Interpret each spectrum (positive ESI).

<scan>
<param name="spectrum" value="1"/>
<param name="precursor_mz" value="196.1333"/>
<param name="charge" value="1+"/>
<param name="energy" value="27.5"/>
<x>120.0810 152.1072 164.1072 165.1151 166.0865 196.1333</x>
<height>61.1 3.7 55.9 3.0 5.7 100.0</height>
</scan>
Composition C11H18NO2+; not identified further.
Peaks:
- 196.1333 C11H18NO2+ (precursor)
- 166.0865 C9H12NO2+ (loss of C2H6)
- 164.1072 C10H14NO+ (loss of CH4O)
- 152.1072 C9H14NO+ (loss of C2H4O)
- 120.0810 C8H10N+ (loss of C3H8O2)

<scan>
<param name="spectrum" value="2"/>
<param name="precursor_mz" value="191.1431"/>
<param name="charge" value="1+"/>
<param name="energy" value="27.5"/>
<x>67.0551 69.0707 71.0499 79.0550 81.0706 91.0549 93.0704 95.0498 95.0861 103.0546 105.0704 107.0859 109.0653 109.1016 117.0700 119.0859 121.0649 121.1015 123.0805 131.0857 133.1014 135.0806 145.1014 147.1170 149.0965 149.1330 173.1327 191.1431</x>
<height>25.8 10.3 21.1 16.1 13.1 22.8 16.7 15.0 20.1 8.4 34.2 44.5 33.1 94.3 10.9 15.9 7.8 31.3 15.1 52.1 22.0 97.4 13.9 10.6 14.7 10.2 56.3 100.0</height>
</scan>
Composition C13H19O+; not identified further.
Chance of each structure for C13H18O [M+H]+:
- 4-(2,6,6-trimethylcyclohex-2-en-1-ylidene)but-3-en-2-one, CC(=O)C=C=C1C(C)=CCCC1(C)C: 23%
- 4-(6,6-dimethyl-2-bicyclo[3.1.1]hept-2-enyl)but-3-en-2-one, CC(=O)C=CC1=CCC2CC1C2(C)C: 8%
- not listed: 69%
Peaks:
- 191.1431 C13H19O+ (precursor)
- 173.1327 C13H17+ (loss of H2O)
- 149.1330 C11H17+ (loss of C2H2O)
- 149.0965 C10H13O+ (loss of C3H6)
- 147.1170 C11H15+ (loss of C2H4O)
- 145.1014 C11H13+ (loss of C2H6O)
- 135.0806 C9H11O+ (loss of C4H8)
- 133.1014 C10H13+ (loss of C3H6O)
- 131.0857 C10H11+ (loss of C3H8O)
- 123.0805 C8H11O+ (loss of C5H8)
- 121.1015 C9H13+ (loss of C4H6O)
- 121.0649 C8H9O+ (loss of C5H10)
- 119.0859 C9H11+ (loss of C4H8O)
- 117.0700 C9H9+ (loss of C4H10O)
- 109.1016 C8H13+ (loss of C5H6O)
- 109.0653 C7H9O+ (loss of C6H10)
- 107.0859 C8H11+ (loss of C5H8O)
- 105.0704 C8H9+ (loss of C5H10O)
- 103.0546 C8H7+ (loss of C5H12O)
- 95.0861 C7H11+ (loss of C6H8O)
- 95.0498 C6H7O+ (loss of C7H12)
- 93.0704 C7H9+ (loss of C6H10O)
- 91.0549 C7H7+
- 81.0706 C6H9+
- 79.0550 C6H7+
- 71.0499 C4H7O+
- 69.0707 C5H9+
- 67.0551 C5H7+

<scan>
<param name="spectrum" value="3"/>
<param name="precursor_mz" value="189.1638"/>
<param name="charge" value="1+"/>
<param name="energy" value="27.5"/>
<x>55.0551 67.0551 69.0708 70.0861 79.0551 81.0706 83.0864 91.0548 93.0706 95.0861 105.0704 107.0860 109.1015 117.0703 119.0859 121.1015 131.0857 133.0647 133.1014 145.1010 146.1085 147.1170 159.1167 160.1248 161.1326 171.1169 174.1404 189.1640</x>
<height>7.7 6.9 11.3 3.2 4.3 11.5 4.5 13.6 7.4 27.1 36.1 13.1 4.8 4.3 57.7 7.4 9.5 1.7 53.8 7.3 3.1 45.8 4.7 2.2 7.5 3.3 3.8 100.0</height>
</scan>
Composition C14H21+; not identified further.
Peaks:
- 189.1640 C14H21+ (precursor)
- 161.1326 C12H17+ (loss of C2H4)
- 159.1167 C12H15+ (loss of C2H6)
- 147.1170 C11H15+ (loss of C3H6)
- 145.1010 C11H13+ (loss of C3H8)
- 133.1014 C10H13+ (loss of C4H8)
- 131.0857 C10H11+ (loss of C4H10)
- 121.1015 C9H13+ (loss of C5H8)
- 119.0859 C9H11+ (loss of C5H10)
- 117.0703 C9H9+ (loss of C5H12)
- 109.1015 C8H13+ (loss of C6H8)
- 107.0860 C8H11+ (loss of C6H10)
- 105.0704 C8H9+ (loss of C6H12)
- 95.0861 C7H11+ (loss of C7H10)
- 93.0706 C7H9+ (loss of C7H12)
- 91.0548 C7H7+ (loss of C7H14)
- 83.0864 C6H11+
- 81.0706 C6H9+
- 79.0551 C6H7+
- 69.0708 C5H9+
- 67.0551 C5H7+
- 55.0551 C4H7+

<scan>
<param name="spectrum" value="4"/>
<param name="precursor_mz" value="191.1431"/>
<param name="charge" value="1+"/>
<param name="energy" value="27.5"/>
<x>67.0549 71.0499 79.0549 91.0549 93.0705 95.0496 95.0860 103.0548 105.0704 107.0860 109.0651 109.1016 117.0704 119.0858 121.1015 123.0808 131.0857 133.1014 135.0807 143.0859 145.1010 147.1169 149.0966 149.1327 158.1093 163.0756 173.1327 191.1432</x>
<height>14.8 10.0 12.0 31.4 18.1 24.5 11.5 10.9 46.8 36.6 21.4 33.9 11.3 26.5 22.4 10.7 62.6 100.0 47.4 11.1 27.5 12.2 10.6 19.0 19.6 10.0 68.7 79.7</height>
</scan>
Composition C13H19O+; not identified further.
Peaks:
- 191.1432 C13H19O+ (precursor)
- 173.1327 C13H17+ (loss of H2O)
- 158.1093 C12H14+•
- 149.1327 C11H17+ (loss of C2H2O)
- 149.0966 C10H13O+ (loss of C3H6)
- 147.1169 C11H15+ (loss of C2H4O)
- 145.1010 C11H13+ (loss of C2H6O)
- 143.0859 C11H11+ (loss of C2H8O)
- 135.0807 C9H11O+ (loss of C4H8)
- 133.1014 C10H13+ (loss of C3H6O)
- 131.0857 C10H11+ (loss of C3H8O)
- 123.0808 C8H11O+ (loss of C5H8)
- 121.1015 C9H13+ (loss of C4H6O)
- 119.0858 C9H11+ (loss of C4H8O)
- 117.0704 C9H9+ (loss of C4H10O)
- 109.1016 C8H13+ (loss of C5H6O)
- 109.0651 C7H9O+ (loss of C6H10)
- 107.0860 C8H11+ (loss of C5H8O)
- 105.0704 C8H9+ (loss of C5H10O)
- 103.0548 C8H7+ (loss of C5H12O)
- 95.0860 C7H11+ (loss of C6H8O)
- 95.0496 C6H7O+ (loss of C7H12)
- 93.0705 C7H9+ (loss of C6H10O)
- 91.0549 C7H7+
- 79.0549 C6H7+
- 71.0499 C4H7O+
- 67.0549 C5H7+

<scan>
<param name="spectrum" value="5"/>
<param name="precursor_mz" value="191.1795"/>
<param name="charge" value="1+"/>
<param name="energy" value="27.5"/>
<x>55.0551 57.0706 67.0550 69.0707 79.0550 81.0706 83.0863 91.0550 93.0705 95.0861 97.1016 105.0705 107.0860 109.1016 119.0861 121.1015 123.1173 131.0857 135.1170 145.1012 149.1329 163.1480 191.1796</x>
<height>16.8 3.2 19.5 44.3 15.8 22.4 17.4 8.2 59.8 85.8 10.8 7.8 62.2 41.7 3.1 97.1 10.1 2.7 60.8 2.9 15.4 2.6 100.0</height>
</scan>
Composition C14H23+; not identified further.
Peaks:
- 191.1796 C14H23+ (precursor)
- 149.1329 C11H17+ (loss of C3H6)
- 135.1170 C10H15+ (loss of C4H8)
- 123.1173 C9H15+ (loss of C5H8)
- 121.1015 C9H13+ (loss of C5H10)
- 109.1016 C8H13+ (loss of C6H10)
- 107.0860 C8H11+ (loss of C6H12)
- 105.0705 C8H9+ (loss of C6H14)
- 97.1016 C7H13+ (loss of C7H10)
- 95.0861 C7H11+ (loss of C7H12)
- 93.0705 C7H9+ (loss of C7H14)
- 91.0550 C7H7+
- 83.0863 C6H11+
- 81.0706 C6H9+
- 79.0550 C6H7+
- 69.0707 C5H9+
- 67.0550 C5H7+
- 55.0551 C4H7+

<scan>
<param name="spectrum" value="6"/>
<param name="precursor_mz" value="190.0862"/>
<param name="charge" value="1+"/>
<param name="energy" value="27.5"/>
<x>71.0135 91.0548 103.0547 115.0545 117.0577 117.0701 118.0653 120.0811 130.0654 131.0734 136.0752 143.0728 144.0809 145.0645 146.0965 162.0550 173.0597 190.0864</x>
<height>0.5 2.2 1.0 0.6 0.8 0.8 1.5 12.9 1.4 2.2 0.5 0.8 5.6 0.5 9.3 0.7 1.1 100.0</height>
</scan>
Ion C11H12NO2+, likely [M+H]+ of C11H11NO2; structure open.
Chance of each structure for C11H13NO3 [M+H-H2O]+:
- Toloxatone, Cc1cccc(N2CC(CO)OC2=O)c1: 10%
- not listed: 90%
Peaks:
- 190.0864 C11H12NO2+ (precursor)
- 173.0597 C11H9O2+ (loss of NH3)
- 162.0550 C9H8NO2+ (loss of C2H4)
- 146.0965 C10H12N+ (loss of CO2)
- 144.0809 C10H10N+ (loss of CH2O2)
- 131.0734 C9H9N+•
- 130.0654 C9H8N+ (loss of C2H4O2)
- 120.0811 C8H10N+ (loss of C3H2O2)
- 118.0653 C8H8N+ (loss of C3H4O2)
- 117.0701 C9H9+ (loss of C2H3NO2)
- 115.0545 C9H7+ (loss of C2H5NO2)
- 103.0547 C8H7+ (loss of C3H5NO2)
- 91.0548 C7H7+ (loss of C4H5NO2)

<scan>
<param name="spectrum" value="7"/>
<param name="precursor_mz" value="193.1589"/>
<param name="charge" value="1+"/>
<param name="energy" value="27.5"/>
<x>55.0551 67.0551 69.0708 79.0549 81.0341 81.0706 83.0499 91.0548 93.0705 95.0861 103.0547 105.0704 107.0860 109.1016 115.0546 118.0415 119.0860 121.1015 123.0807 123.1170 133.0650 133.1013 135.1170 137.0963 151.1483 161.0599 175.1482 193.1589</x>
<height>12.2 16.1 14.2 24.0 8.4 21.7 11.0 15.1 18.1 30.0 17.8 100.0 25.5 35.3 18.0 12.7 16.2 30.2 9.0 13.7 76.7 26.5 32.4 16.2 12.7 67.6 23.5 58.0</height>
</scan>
Composition C13H21O+; not identified further.
Chance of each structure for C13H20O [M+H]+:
- pseudoionone, CC(=O)C=CC=C(C)CCC=C(C)C: 7%
- Ionone, CC(=O)C=CC1C(C)=CCCC1(C)C: 4%
- not listed: 89%
Peaks:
- 193.1589 C13H21O+ (precursor)
- 175.1482 C13H19+ (loss of H2O)
- 151.1483 C11H19+ (loss of C2H2O)
- 137.0963 C9H13O+ (loss of C4H8)
- 135.1170 C10H15+ (loss of C3H6O)
- 133.1013 C10H13+ (loss of C3H8O)
- 123.1170 C9H15+ (loss of C4H6O)
- 123.0807 C8H11O+ (loss of C5H10)
- 121.1015 C9H13+ (loss of C4H8O)
- 119.0860 C9H11+ (loss of C4H10O)
- 109.1016 C8H13+ (loss of C5H8O)
- 107.0860 C8H11+ (loss of C5H10O)
- 105.0704 C8H9+ (loss of C5H12O)
- 103.0547 C8H7+ (loss of C5H14O)
- 95.0861 C7H11+ (loss of C6H10O)
- 93.0705 C7H9+
- 91.0548 C7H7+
- 83.0499 C5H7O+
- 81.0706 C6H9+
- 81.0341 C5H5O+
- 79.0549 C6H7+
- 69.0708 C5H9+
- 67.0551 C5H7+
- 55.0551 C4H7+

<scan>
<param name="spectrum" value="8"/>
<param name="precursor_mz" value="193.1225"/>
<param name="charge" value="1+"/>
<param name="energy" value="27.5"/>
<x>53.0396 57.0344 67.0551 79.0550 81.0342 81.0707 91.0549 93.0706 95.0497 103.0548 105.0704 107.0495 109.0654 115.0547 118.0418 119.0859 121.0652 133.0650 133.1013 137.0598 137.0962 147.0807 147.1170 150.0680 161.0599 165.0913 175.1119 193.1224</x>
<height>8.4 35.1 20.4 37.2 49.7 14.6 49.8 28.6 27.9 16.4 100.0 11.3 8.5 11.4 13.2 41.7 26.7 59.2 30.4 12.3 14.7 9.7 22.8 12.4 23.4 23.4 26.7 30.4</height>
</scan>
Composition C12H17O2+; not identified further.
Peaks:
- 193.1224 C12H17O2+ (precursor)
- 175.1119 C12H15O+ (loss of H2O)
- 165.0913 C10H13O2+ (loss of C2H4)
- 150.0680 C9H10O2+•
- 147.1170 C11H15+ (loss of CH2O2)
- 147.0807 C10H11O+ (loss of C2H6O)
- 137.0962 C9H13O+ (loss of C3H4O)
- 137.0598 C8H9O2+ (loss of C4H8)
- 133.1013 C10H13+ (loss of C2H4O2)
- 133.0650 C9H9O+ (loss of C3H8O)
- 121.0652 C8H9O+ (loss of C4H8O)
- 119.0859 C9H11+ (loss of C3H6O2)
- 118.0418 C8H6O+•
- 115.0547 C9H7+ (loss of C3H10O2)
- 109.0654 C7H9O+ (loss of C5H8O)
- 107.0495 C7H7O+ (loss of C5H10O)
- 105.0704 C8H9+ (loss of C4H8O2)
- 103.0548 C8H7+ (loss of C4H10O2)
- 95.0497 C6H7O+ (loss of C6H10O)
- 93.0706 C7H9+
- 91.0549 C7H7+
- 81.0707 C6H9+
- 81.0342 C5H5O+
- 79.0550 C6H7+
- 67.0551 C5H7+
- 57.0344 C3H5O+
- 53.0396 C4H5+

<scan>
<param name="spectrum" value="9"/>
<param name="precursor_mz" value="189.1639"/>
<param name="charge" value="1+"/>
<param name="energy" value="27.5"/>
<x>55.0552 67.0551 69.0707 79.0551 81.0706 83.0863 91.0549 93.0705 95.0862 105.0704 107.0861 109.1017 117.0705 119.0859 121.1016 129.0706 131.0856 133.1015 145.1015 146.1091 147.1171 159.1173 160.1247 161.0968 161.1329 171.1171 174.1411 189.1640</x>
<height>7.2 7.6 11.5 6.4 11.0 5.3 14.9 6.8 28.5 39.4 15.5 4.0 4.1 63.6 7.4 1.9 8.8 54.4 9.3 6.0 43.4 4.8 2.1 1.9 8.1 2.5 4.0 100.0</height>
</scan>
Composition C14H21+; not identified further.
Peaks:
- 189.1640 C14H21+ (precursor)
- 161.1329 C12H17+ (loss of C2H4)
- 159.1173 C12H15+ (loss of C2H6)
- 147.1171 C11H15+ (loss of C3H6)
- 145.1015 C11H13+ (loss of C3H8)
- 133.1015 C10H13+ (loss of C4H8)
- 131.0856 C10H11+ (loss of C4H10)
- 121.1016 C9H13+ (loss of C5H8)
- 119.0859 C9H11+ (loss of C5H10)
- 117.0705 C9H9+ (loss of C5H12)
- 109.1017 C8H13+ (loss of C6H8)
- 107.0861 C8H11+ (loss of C6H10)
- 105.0704 C8H9+ (loss of C6H12)
- 95.0862 C7H11+ (loss of C7H10)
- 93.0705 C7H9+ (loss of C7H12)
- 91.0549 C7H7+ (loss of C7H14)
- 83.0863 C6H11+
- 81.0706 C6H9+
- 79.0551 C6H7+
- 69.0707 C5H9+
- 67.0551 C5H7+
- 55.0552 C4H7+

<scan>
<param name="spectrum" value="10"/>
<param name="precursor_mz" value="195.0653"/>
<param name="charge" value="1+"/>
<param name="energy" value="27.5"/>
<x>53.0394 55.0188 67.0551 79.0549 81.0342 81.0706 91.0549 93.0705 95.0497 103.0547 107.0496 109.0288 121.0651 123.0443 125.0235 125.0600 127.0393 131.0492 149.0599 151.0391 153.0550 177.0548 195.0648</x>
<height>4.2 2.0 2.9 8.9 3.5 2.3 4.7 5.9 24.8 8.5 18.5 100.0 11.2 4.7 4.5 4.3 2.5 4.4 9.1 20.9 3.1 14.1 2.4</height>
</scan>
Composition C10H11O4+; not identified further.
Peaks:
- 195.0648 C10H11O4+ (precursor)
- 177.0548 C10H9O3+ (loss of H2O)
- 151.0391 C8H7O3+ (loss of C2H4O)
- 149.0599 C9H9O2+ (loss of CH2O2)
- 131.0492 C9H7O+ (loss of CH2O2 + H2O)
- 125.0600 C7H9O2+ (loss of C3H2O2)
- 125.0235 C6H5O3+ (loss of C4H6O)
- 123.0443 C7H7O2+ (loss of C3H4O2)
- 121.0651 C8H9O+ (loss of C2H2O3)
- 109.0288 C6H5O2+ (loss of C4H6O2)
- 107.0496 C7H7O+ (loss of C3H4O3)
- 103.0547 C8H7+ (loss of C2H4O4)
- 95.0497 C6H7O+
- 93.0705 C7H9+
- 91.0549 C7H7+
- 79.0549 C6H7+
- 53.0394 C4H5+

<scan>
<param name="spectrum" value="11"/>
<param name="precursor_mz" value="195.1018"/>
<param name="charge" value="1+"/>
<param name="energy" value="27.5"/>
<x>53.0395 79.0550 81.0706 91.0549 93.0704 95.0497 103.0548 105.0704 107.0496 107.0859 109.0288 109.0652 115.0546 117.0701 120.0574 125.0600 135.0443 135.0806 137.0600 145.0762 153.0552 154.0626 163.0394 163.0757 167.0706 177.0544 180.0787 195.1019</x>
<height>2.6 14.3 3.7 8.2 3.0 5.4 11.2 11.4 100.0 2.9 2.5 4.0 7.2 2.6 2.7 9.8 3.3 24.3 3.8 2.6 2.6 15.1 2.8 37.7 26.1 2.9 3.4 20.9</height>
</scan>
Composition C11H15O3+; not identified further.
Chance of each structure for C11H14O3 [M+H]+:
- 2,6-Dimethoxy-4-(1-propenyl)phenol, CC=Cc1cc(OC)c(O)c(OC)c1: 16%
- not listed: 84%
Peaks:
- 195.1019 C11H15O3+ (precursor)
- 167.0706 C9H11O3+ (loss of C2H4)
- 163.0757 C10H11O2+ (loss of CH4O)
- 154.0626 C8H10O3+•
- 135.0806 C9H11O+ (loss of C2H4O2)
- 125.0600 C7H9O2+ (loss of C4H6O)
- 115.0546 C9H7+ (loss of C2H8O3)
- 109.0652 C7H9O+ (loss of C4H6O2)
- 107.0496 C7H7O+ (loss of C4H8O2)
- 105.0704 C8H9+ (loss of C3H6O3)
- 103.0548 C8H7+ (loss of C3H8O3)
- 95.0497 C6H7O+
- 91.0549 C7H7+
- 79.0550 C6H7+

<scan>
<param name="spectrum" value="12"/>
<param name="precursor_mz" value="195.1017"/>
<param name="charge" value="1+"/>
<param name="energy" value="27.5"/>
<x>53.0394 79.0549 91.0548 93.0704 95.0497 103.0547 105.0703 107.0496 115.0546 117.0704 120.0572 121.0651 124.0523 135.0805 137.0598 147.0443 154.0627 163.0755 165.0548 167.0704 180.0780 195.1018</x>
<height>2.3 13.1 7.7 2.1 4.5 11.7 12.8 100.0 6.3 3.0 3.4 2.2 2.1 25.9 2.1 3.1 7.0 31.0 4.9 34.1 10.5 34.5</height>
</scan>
Composition C11H15O3+; not identified further.
Chance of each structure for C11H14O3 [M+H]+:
- 2,6-Dimethoxy-4-(1-propenyl)phenol, CC=Cc1cc(OC)c(O)c(OC)c1: 16%
- not listed: 84%
Peaks:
- 195.1018 C11H15O3+ (precursor)
- 180.0780 C10H12O3+•
- 167.0704 C9H11O3+ (loss of C2H4)
- 165.0548 C9H9O3+ (loss of C2H6)
- 163.0755 C10H11O2+ (loss of CH4O)
- 135.0805 C9H11O+ (loss of C2H4O2)
- 115.0546 C9H7+ (loss of C2H8O3)
- 107.0496 C7H7O+ (loss of C4H8O2)
- 105.0703 C8H9+ (loss of C3H6O3)
- 103.0547 C8H7+ (loss of C3H8O3)
- 95.0497 C6H7O+
- 91.0548 C7H7+
- 79.0549 C6H7+

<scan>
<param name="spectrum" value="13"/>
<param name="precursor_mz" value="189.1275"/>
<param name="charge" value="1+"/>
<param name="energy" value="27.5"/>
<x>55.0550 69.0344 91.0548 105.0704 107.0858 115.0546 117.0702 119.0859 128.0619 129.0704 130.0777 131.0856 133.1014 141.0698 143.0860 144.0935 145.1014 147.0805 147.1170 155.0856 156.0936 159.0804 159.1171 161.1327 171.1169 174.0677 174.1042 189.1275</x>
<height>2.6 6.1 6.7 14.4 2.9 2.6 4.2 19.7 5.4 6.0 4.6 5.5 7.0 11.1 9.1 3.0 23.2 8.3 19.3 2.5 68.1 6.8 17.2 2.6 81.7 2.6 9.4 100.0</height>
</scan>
Composition C13H17O+; not identified further.
Peaks:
- 189.1275 C13H17O+ (precursor)
- 174.1042 C12H14O+•
- 171.1169 C13H15+ (loss of H2O)
- 159.1171 C12H15+ (loss of CH2O)
- 159.0804 C11H11O+ (loss of C2H6)
- 156.0936 C12H12+•
- 147.1170 C11H15+ (loss of C2H2O)
- 147.0805 C10H11O+ (loss of C3H6)
- 145.1014 C11H13+ (loss of C2H4O)
- 143.0860 C11H11+ (loss of C2H6O)
- 141.0698 C11H9+ (loss of C2H8O)
- 133.1014 C10H13+ (loss of C3H4O)
- 131.0856 C10H11+ (loss of C3H6O)
- 129.0704 C10H9+ (loss of C3H8O)
- 119.0859 C9H11+ (loss of C4H6O)
- 117.0702 C9H9+ (loss of C4H8O)
- 105.0704 C8H9+ (loss of C5H8O)
- 91.0548 C7H7+ (loss of C6H10O)
- 69.0344 C4H5O+

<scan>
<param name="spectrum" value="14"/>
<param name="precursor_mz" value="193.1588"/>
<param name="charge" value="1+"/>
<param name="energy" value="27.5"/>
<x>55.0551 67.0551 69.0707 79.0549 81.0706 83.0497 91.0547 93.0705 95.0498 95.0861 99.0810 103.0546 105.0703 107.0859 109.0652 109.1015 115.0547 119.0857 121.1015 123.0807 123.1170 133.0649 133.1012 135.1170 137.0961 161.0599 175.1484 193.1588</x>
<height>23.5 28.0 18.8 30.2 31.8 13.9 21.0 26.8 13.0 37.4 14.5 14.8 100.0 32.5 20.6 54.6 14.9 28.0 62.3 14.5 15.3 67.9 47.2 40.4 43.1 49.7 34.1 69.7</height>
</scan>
Composition C13H21O+; not identified further.
Chance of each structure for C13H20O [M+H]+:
- pseudoionone, CC(=O)C=CC=C(C)CCC=C(C)C: 7%
- Ionone, CC(=O)C=CC1C(C)=CCCC1(C)C: 4%
- not listed: 89%
Peaks:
- 193.1588 C13H21O+ (precursor)
- 175.1484 C13H19+ (loss of H2O)
- 137.0961 C9H13O+ (loss of C4H8)
- 135.1170 C10H15+ (loss of C3H6O)
- 133.1012 C10H13+ (loss of C3H8O)
- 123.1170 C9H15+ (loss of C4H6O)
- 123.0807 C8H11O+ (loss of C5H10)
- 121.1015 C9H13+ (loss of C4H8O)
- 119.0857 C9H11+ (loss of C4H10O)
- 109.1015 C8H13+ (loss of C5H8O)
- 109.0652 C7H9O+ (loss of C6H12)
- 107.0859 C8H11+ (loss of C5H10O)
- 105.0703 C8H9+ (loss of C5H12O)
- 103.0546 C8H7+ (loss of C5H14O)
- 99.0810 C6H11O+ (loss of C7H10)
- 95.0861 C7H11+ (loss of C6H10O)
- 95.0498 C6H7O+ (loss of C7H14)
- 93.0705 C7H9+
- 91.0547 C7H7+
- 83.0497 C5H7O+
- 81.0706 C6H9+
- 79.0549 C6H7+
- 69.0707 C5H9+
- 67.0551 C5H7+
- 55.0551 C4H7+

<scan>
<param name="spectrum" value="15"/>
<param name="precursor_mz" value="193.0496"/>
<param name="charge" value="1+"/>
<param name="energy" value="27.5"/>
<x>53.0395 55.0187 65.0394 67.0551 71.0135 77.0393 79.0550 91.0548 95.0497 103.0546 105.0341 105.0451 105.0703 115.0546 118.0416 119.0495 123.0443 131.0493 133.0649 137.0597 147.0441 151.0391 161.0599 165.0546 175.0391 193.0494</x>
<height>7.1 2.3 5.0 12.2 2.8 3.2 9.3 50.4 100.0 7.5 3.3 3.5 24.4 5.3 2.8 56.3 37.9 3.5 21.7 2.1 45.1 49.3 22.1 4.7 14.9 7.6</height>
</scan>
Ion C10H9O4+, likely [M+H]+ of C10H8O4; structure open.
Peaks:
- 193.0494 C10H9O4+ (precursor)
- 175.0391 C10H7O3+ (loss of H2O)
- 165.0546 C9H9O3+ (loss of CO)
- 151.0391 C8H7O3+ (loss of C2H2O)
- 147.0441 C9H7O2+ (loss of CH2O2)
- 123.0443 C7H7O2+ (loss of C3H2O2)
- 119.0495 C8H7O+ (loss of C2H2O3)
- 115.0546 C9H7+ (loss of CH2O4)
- 105.0703 C8H9+ (loss of C2O4)
- 103.0546 C8H7+ (loss of C2H2O4)
- 95.0497 C6H7O+ (loss of C4H2O3)
- 91.0548 C7H7+
- 79.0550 C6H7+
- 65.0394 C5H5+
- 53.0395 C4H5+

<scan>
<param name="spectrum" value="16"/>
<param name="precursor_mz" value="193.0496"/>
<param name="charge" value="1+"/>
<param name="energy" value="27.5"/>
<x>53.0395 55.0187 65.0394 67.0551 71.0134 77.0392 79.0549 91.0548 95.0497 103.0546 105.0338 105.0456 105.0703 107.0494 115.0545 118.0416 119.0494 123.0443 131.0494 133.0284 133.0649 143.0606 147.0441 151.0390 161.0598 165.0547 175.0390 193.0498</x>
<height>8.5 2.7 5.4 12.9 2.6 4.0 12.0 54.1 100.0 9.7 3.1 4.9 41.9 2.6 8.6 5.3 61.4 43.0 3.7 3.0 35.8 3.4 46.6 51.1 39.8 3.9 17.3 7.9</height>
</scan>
Ion C10H9O4+, likely [M+H]+ of C10H8O4; structure open.
Peaks:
- 193.0498 C10H9O4+ (precursor)
- 175.0390 C10H7O3+ (loss of H2O)
- 151.0390 C8H7O3+ (loss of C2H2O)
- 147.0441 C9H7O2+ (loss of CH2O2)
- 123.0443 C7H7O2+ (loss of C3H2O2)
- 119.0494 C8H7O+ (loss of C2H2O3)
- 115.0545 C9H7+ (loss of CH2O4)
- 105.0703 C8H9+ (loss of C2O4)
- 103.0546 C8H7+ (loss of C2H2O4)
- 95.0497 C6H7O+ (loss of C4H2O3)
- 91.0548 C7H7+
- 79.0549 C6H7+
- 77.0392 C6H5+
- 65.0394 C5H5+
- 53.0395 C4H5+

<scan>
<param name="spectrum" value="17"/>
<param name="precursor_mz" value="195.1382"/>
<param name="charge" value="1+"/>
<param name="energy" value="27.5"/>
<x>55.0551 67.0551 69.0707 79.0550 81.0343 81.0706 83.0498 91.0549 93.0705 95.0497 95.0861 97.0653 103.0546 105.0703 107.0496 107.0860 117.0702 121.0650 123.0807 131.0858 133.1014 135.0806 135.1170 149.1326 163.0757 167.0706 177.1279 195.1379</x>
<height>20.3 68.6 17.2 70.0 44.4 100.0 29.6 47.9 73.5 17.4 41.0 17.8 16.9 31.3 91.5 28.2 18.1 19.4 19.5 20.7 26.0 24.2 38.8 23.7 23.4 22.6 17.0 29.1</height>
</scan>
Composition C12H19O2+; not identified further.
Peaks:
- 195.1379 C12H19O2+ (precursor)
- 177.1279 C12H17O+ (loss of H2O)
- 149.1326 C11H17+ (loss of CH2O2)
- 135.1170 C10H15+ (loss of C2H4O2)
- 135.0806 C9H11O+ (loss of C3H8O)
- 133.1014 C10H13+ (loss of C2H6O2)
- 131.0858 C10H11+ (loss of C2H8O2)
- 123.0807 C8H11O+ (loss of C4H8O)
- 121.0650 C8H9O+ (loss of C4H10O)
- 117.0702 C9H9+ (loss of C3H10O2)
- 107.0860 C8H11+ (loss of C4H8O2)
- 107.0496 C7H7O+ (loss of C5H12O)
- 105.0703 C8H9+ (loss of C4H10O2)
- 103.0546 C8H7+ (loss of C4H12O2)
- 97.0653 C6H9O+ (loss of C6H10O)
- 95.0861 C7H11+
- 95.0497 C6H7O+
- 93.0705 C7H9+
- 91.0549 C7H7+
- 83.0498 C5H7O+
- 81.0706 C6H9+
- 81.0343 C5H5O+
- 79.0550 C6H7+
- 69.0707 C5H9+
- 67.0551 C5H7+
- 55.0551 C4H7+

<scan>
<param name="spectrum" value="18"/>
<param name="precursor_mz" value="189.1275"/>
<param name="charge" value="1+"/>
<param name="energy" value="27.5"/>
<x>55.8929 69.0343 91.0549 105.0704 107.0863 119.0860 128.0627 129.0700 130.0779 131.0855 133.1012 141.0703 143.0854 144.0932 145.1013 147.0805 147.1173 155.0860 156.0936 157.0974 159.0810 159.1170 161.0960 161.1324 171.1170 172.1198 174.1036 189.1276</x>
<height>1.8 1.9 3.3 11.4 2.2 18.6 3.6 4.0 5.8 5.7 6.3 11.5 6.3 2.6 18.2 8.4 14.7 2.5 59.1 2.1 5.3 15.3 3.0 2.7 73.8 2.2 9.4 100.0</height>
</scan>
Composition C13H17O+; not identified further.
Peaks:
- 189.1276 C13H17O+ (precursor)
- 174.1036 C12H14O+•
- 171.1170 C13H15+ (loss of H2O)
- 161.0960 C11H13O+ (loss of C2H4)
- 159.1170 C12H15+ (loss of CH2O)
- 159.0810 C11H11O+ (loss of C2H6)
- 156.0936 C12H12+•
- 147.1173 C11H15+ (loss of C2H2O)
- 147.0805 C10H11O+ (loss of C3H6)
- 145.1013 C11H13+ (loss of C2H4O)
- 143.0854 C11H11+ (loss of C2H6O)
- 141.0703 C11H9+ (loss of C2H8O)
- 133.1012 C10H13+ (loss of C3H4O)
- 131.0855 C10H11+ (loss of C3H6O)
- 129.0700 C10H9+ (loss of C3H8O)
- 119.0860 C9H11+ (loss of C4H6O)
- 105.0704 C8H9+ (loss of C5H8O)
- 91.0549 C7H7+ (loss of C6H10O)

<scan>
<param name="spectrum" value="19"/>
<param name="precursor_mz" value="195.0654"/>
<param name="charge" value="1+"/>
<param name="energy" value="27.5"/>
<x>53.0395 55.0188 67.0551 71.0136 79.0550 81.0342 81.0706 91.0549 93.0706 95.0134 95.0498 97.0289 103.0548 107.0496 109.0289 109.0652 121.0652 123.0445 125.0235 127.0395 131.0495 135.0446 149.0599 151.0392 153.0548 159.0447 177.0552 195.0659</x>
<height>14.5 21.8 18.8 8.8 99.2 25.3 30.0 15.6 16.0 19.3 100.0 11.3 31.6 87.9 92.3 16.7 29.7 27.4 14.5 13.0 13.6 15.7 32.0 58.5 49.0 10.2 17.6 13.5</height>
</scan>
Composition C10H11O4+; not identified further.
Peaks:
- 195.0659 C10H11O4+ (precursor)
- 177.0552 C10H9O3+ (loss of H2O)
- 159.0447 C10H7O2+ (loss of 2 H2O)
- 153.0548 C8H9O3+ (loss of C2H2O)
- 151.0392 C8H7O3+ (loss of C2H4O)
- 149.0599 C9H9O2+ (loss of CH2O2)
- 135.0446 C8H7O2+ (loss of C2H4O2)
- 131.0495 C9H7O+ (loss of CH2O2 + H2O)
- 127.0395 C6H7O3+ (loss of C4H4O)
- 125.0235 C6H5O3+ (loss of C4H6O)
- 123.0445 C7H7O2+ (loss of C3H4O2)
- 121.0652 C8H9O+ (loss of C2H2O3)
- 109.0652 C7H9O+ (loss of C3H2O3)
- 109.0289 C6H5O2+ (loss of C4H6O2)
- 107.0496 C7H7O+ (loss of C3H4O3)
- 103.0548 C8H7+ (loss of C2H4O4)
- 97.0289 C5H5O2+ (loss of C5H6O2)
- 95.0498 C6H7O+
- 95.0134 C5H3O2+
- 93.0706 C7H9+
- 91.0549 C7H7+
- 81.0706 C6H9+
- 81.0342 C5H5O+
- 79.0550 C6H7+
- 71.0136 C3H3O2+
- 67.0551 C5H7+
- 55.0188 C3H3O+
- 53.0395 C4H5+

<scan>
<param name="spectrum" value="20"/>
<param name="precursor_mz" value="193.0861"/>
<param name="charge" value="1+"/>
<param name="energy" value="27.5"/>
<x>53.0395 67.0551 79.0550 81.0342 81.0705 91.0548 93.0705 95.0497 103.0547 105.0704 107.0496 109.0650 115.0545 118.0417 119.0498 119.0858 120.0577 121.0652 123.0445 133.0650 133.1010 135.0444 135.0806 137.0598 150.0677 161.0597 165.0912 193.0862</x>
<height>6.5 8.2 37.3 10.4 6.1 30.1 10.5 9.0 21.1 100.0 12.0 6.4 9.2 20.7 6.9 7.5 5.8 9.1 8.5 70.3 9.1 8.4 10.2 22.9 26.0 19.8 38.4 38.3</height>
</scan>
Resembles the [M+H-H2O]+ spectrum of 1-acetyl-2,4-dimethoxybenzene (COc1ccc(C(C)=O)c(OC)c1, m/z 163.0754); the precursor differs by +CH2O. That gives C11H13O3+. The link is tentative.
Peaks:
- 193.0862 C11H13O3+ (precursor)
- 165.0912 C10H13O2+ (loss of CO)
- 161.0597 C10H9O2+ (loss of CH4O)
- 150.0677 C9H10O2+•
- 137.0598 C8H9O2+ (loss of C3H4O)
- 135.0806 C9H11O+ (loss of C2H2O2)
- 133.0650 C9H9O+ (loss of C2H4O2)
- 123.0445 C7H7O2+ (loss of C4H6O)
- 121.0652 C8H9O+ (loss of C3H4O2)
- 119.0498 C8H7O+ (loss of C3H6O2)
- 118.0417 C8H6O+•
- 115.0545 C9H7+ (loss of C2H6O3)
- 109.0650 C7H9O+ (loss of C4H4O2)
- 107.0496 C7H7O+ (loss of C4H6O2)
- 105.0704 C8H9+ (loss of C3H4O3)
- 103.0547 C8H7+ (loss of C3H6O3)
- 95.0497 C6H7O+ (loss of C5H6O2)
- 91.0548 C7H7+
- 79.0550 C6H7+
- 53.0395 C4H5+

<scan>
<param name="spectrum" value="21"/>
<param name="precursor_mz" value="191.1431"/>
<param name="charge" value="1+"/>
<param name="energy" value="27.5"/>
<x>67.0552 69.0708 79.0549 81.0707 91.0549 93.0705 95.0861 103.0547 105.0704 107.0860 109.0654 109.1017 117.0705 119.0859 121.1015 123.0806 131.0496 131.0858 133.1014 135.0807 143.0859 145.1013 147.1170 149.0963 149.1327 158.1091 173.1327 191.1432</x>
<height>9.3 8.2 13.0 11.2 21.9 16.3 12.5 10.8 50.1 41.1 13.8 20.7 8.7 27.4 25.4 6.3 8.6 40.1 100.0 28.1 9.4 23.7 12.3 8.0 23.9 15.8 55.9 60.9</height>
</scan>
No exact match. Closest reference: Dihydrojasmonic Acid, CCCCCC1C(=O)CCC1CC(=O)O ([M+H-2H2O]+ 177.1274), shifted by +14.0157 (+CH2). Ion formula C13H19O+. Suggests one more CH2 (methylated form or homolog). Treat the relationship as a lead only.
Peaks:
- 191.1432 C13H19O+ (precursor)
- 173.1327 C13H17+ (loss of H2O)
- 158.1091 C12H14+•
- 149.1327 C11H17+ (loss of C2H2O)
- 149.0963 C10H13O+ (loss of C3H6)
- 147.1170 C11H15+ (loss of C2H4O)
- 145.1013 C11H13+ (loss of C2H6O)
- 143.0859 C11H11+ (loss of C2H8O)
- 135.0807 C9H11O+ (loss of C4H8)
- 133.1014 C10H13+ (loss of C3H6O)
- 131.0858 C10H11+ (loss of C3H8O)
- 123.0806 C8H11O+ (loss of C5H8)
- 121.1015 C9H13+ (loss of C4H6O)
- 119.0859 C9H11+ (loss of C4H8O)
- 117.0705 C9H9+ (loss of C4H10O)
- 109.1017 C8H13+ (loss of C5H6O)
- 109.0654 C7H9O+ (loss of C6H10)
- 107.0860 C8H11+ (loss of C5H8O)
- 105.0704 C8H9+ (loss of C5H10O)
- 103.0547 C8H7+ (loss of C5H12O)
- 95.0861 C7H11+ (loss of C6H8O)
- 93.0705 C7H9+ (loss of C6H10O)
- 91.0549 C7H7+
- 81.0707 C6H9+
- 79.0549 C6H7+
- 69.0708 C5H9+
- 67.0552 C5H7+

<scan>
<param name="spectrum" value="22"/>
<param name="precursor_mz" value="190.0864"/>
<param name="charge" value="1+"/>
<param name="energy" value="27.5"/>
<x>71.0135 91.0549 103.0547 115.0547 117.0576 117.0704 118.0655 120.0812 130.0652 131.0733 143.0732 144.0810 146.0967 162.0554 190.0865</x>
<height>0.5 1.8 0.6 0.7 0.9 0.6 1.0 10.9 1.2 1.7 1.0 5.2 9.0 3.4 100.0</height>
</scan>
Ion C11H12NO2+, likely [M+H]+ of C11H11NO2; structure open.
Chance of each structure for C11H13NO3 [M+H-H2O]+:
- Toloxatone, Cc1cccc(N2CC(CO)OC2=O)c1: 10%
- not listed: 90%
Peaks:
- 190.0865 C11H12NO2+ (precursor)
- 162.0554 C9H8NO2+ (loss of C2H4)
- 146.0967 C10H12N+ (loss of CO2)
- 144.0810 C10H10N+ (loss of CH2O2)
- 131.0733 C9H9N+•
- 130.0652 C9H8N+ (loss of C2H4O2)
- 120.0812 C8H10N+ (loss of C3H2O2)
- 118.0655 C8H8N+ (loss of C3H4O2)
- 117.0704 C9H9+ (loss of C2H3NO2)
- 115.0547 C9H7+ (loss of C2H5NO2)
- 103.0547 C8H7+ (loss of C3H5NO2)
- 91.0549 C7H7+ (loss of C4H5NO2)
- 71.0135 C3H3O2+

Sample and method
Study organism: Nyssa sinensis
Instrument: Q Exactive
Study: Reference metabolome of Nyssa sinensis, several tissues, redundant spectra removed
